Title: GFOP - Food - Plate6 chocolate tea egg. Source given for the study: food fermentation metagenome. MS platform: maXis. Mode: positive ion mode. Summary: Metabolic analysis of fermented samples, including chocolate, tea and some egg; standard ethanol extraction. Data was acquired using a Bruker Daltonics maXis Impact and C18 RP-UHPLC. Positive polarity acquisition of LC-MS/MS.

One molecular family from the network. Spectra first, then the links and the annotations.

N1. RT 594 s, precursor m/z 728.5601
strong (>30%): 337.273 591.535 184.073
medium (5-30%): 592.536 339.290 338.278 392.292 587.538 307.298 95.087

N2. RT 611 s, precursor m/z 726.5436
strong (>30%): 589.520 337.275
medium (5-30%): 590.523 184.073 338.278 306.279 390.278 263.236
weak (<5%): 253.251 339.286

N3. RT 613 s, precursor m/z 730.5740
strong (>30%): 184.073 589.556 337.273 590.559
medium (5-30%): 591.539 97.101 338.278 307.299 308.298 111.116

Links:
N1 - N2: 2.016 (+H2)
N3 - N1: 2.014 (+H2)

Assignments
N2: C41H77NO7P+; most likely C41H76NO7P as [M+H]+. No structure assigned. Likely class: Glycerophospholipids.
N1: Ion formula C41H79NO7P+; adduct and structure open. Likely class: Glycerophospholipids.
N3: Ion formula C41H81NO7P+; adduct and structure open. Likely class: Glycerophospholipids.
